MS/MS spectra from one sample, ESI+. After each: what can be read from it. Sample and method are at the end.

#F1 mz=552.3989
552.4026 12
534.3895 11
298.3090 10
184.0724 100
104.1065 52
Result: Lipid: LPC 20:0 (C28H58NO7P, [M+H]+). Branching and the place of the chain on the backbone are not determined. Elutes at 1507 s.

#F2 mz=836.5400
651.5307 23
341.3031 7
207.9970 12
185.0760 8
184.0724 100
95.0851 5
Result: Ion C46H79NO10P+, likely [M+H]+ of C46H78NO10P; structure open. Elutes at 2085 s.

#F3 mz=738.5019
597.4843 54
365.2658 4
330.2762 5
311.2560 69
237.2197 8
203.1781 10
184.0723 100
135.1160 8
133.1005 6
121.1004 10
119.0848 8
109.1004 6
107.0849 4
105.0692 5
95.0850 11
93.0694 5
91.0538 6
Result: Composition C41H73NO8P+; not identified further. Elutes at 2090 s.

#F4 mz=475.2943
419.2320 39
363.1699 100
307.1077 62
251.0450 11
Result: Ion C28H44O4P+, likely [M+H]+ of C28H43O4P; structure open. Elutes at 2109 s.
Structure candidates for C28H43O4P [M+H]+, most likely first: bis(2,4-ditert-butylphenyl) hydrogen phosphate, CC(C)(C)c1ccc(OP(=O)(O)Oc2ccc(C(C)(C)C)cc2C(C)(C)C)c(C(C)(C)C)c1, p=0.36 | something else, p=0.64

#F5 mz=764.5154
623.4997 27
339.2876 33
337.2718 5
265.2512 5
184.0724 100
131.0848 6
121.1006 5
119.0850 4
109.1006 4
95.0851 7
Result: Composition C43H75NO8P+; not identified further. Elutes at 2193 s.

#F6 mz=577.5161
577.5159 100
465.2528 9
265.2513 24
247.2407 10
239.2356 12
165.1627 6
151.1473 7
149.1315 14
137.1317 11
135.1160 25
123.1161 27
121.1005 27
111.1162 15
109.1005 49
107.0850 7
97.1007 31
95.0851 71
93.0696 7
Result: Composition C37H69O4+; not identified further. Elutes at 2193 s.

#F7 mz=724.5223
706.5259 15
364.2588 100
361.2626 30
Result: Composition C41H75NO7P+; not identified further. Class: Glycerophospholipids. Elutes at 2851 s.

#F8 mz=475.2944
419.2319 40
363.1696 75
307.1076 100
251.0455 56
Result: Ion C28H44O4P+, likely [M+H]+ of C28H43O4P; structure open. Elutes at 3754 s.
Structure candidates for C28H43O4P [M+H]+, most likely first: bis(2,4-ditert-butylphenyl) hydrogen phosphate, CC(C)(C)c1ccc(OP(=O)(O)Oc2ccc(C(C)(C)C)cc2C(C)(C)C)c(C(C)(C)C)c1, p=0.36 | something else, p=0.64

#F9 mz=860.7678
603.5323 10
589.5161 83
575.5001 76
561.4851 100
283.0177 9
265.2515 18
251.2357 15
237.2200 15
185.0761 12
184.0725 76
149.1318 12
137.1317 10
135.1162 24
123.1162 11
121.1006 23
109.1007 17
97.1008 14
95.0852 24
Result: [M+NH4]+ of TG 51:3, C54H98O6 (rule-based lipid annotation). Elutes at 4007 s.

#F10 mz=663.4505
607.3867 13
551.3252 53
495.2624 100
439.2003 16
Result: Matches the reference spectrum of Tris(2,4-di-tert-butylphenyl)phosphate. Formula C42H63O4P, ion [M+H]+, structure CC(C)(C)c1ccc(OP(=O)(Oc2ccc(C(C)(C)C)cc2C(C)(C)C)Oc2ccc(C(C)(C)C)cc2C(C)(C)C)c(C(C)(C)C)c1. Elutes at 4692 s.

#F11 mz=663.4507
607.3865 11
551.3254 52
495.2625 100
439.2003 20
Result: Putatively Tris(2,4-di-tert-butylphenyl)phosphate (C42H63O4P, [M+H]+): CC(C)(C)c1ccc(OP(=O)(Oc2ccc(C(C)(C)C)cc2C(C)(C)C)Oc2ccc(C(C)(C)C)cc2C(C)(C)C)c(C(C)(C)C)c1. Elutes at 4947 s.

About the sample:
Species: Homo sapiens
Mass spectrometer: LTQ Orbitrap Velos
Preparation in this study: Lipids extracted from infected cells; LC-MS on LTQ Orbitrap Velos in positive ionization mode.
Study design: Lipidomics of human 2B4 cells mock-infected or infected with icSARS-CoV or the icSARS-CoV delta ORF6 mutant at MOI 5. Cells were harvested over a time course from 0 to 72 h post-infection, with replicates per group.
Material: cells
Method: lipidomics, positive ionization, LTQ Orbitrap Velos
Dose: MOI 5
Treatment: mock infection
Strain: 2B4
Time: 36 h post-infection
Study: Lipidomics charactarization of SARS infected 2B4 cells positive ionization
MassIVE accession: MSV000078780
